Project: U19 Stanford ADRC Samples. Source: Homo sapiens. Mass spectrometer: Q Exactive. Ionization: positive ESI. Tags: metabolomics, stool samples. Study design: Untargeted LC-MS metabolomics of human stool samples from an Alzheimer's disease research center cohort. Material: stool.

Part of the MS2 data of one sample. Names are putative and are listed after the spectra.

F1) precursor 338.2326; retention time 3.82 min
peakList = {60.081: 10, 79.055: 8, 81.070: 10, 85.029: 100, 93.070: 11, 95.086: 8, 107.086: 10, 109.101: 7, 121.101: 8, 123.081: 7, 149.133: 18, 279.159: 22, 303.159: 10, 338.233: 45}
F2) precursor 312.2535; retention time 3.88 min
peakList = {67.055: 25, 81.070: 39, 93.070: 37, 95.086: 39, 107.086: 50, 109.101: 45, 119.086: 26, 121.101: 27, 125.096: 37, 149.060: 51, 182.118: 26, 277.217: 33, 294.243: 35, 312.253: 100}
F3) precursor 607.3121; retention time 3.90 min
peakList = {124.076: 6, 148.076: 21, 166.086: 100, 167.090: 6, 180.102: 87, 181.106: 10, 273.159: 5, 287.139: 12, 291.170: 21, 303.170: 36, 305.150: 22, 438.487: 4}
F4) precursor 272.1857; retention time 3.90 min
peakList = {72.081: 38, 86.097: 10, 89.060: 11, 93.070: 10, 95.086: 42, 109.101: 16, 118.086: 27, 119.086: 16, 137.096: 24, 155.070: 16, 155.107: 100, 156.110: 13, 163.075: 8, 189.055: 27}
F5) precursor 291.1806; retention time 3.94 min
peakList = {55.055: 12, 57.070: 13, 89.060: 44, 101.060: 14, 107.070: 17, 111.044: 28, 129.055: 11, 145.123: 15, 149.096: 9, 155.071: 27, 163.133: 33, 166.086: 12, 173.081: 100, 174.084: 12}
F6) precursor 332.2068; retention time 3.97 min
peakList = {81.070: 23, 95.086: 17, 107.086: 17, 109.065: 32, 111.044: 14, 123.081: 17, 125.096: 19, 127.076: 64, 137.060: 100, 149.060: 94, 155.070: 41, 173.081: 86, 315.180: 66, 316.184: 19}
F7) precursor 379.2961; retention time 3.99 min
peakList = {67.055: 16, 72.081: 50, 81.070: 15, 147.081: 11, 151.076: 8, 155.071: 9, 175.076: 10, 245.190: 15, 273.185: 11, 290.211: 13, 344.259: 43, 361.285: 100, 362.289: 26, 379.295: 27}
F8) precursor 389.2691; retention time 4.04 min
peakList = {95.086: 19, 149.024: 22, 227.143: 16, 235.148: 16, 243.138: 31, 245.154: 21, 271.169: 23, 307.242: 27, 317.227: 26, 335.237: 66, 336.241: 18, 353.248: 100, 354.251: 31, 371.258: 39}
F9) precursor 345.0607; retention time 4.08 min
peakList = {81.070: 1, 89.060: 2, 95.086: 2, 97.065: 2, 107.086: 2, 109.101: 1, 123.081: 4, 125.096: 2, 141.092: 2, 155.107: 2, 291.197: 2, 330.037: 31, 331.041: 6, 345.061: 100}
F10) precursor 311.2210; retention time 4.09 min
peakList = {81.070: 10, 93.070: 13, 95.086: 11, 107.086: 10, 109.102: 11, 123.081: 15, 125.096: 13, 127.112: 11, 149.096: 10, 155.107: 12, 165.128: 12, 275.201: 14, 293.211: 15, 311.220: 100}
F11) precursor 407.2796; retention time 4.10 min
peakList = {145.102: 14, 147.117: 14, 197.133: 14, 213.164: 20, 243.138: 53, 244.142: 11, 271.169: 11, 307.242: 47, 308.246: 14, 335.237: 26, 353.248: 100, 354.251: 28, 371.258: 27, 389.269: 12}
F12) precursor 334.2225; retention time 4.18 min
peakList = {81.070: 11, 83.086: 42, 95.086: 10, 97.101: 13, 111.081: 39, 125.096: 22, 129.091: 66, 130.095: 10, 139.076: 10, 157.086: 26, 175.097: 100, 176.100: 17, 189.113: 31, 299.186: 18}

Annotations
F1 (338.2326): Lipid: CAR 12:3 (C19H31NO4, [M+H]+).
F2 (312.2535): Composition C18H34NO3+; not identified further.
F3 (607.3121): Ion C33H43N4O7+, likely [M+H]+ of C33H42N4O7; structure open. Likely class: Tetrapyrroles and derivatives.
F4 (272.1857): Composition C14H26NO4+; not identified further.
F5 (291.1806): Ion C14H27O6+, likely [M+H]+ of C14H26O6; structure open.
Chance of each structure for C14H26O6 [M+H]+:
6-[2-(2-butoxyethoxy)ethoxy]-6-oxohexanoic acid, CCCCOCCOCCOC(=O)CCCCC(=O)O, p=0.46
something else, p=0.54
F6 (332.2068): Composition C16H30NO6+; not identified further.
F7 (379.2961): Ion C22H39N2O3+, likely [M+H]+ of C22H38N2O3; structure open.
F8 (389.2691): Composition C24H37O4+; not identified further. Likely class: Steroids and steroid derivatives.
F9 (345.0607): Ion C17H13O8+, likely [M+H]+ of C17H12O8; structure open.
F10 (311.2210): No confident match or formula.
F11 (407.2796): Level 2: 3-alpha-7-beta-12-keto | C24H38O5 | [M+H]+ | CC(CCC(=O)O)C1CCC2C3C(O)CC4CC(O)CCC4(C)C3CC(=O)C12C. Belongs to Lipids and lipid-like molecules > Steroids and steroid derivatives.
F12 (334.2225): Ion C16H32NO6+, likely [M+NH4]+ of C16H28O6; structure open.
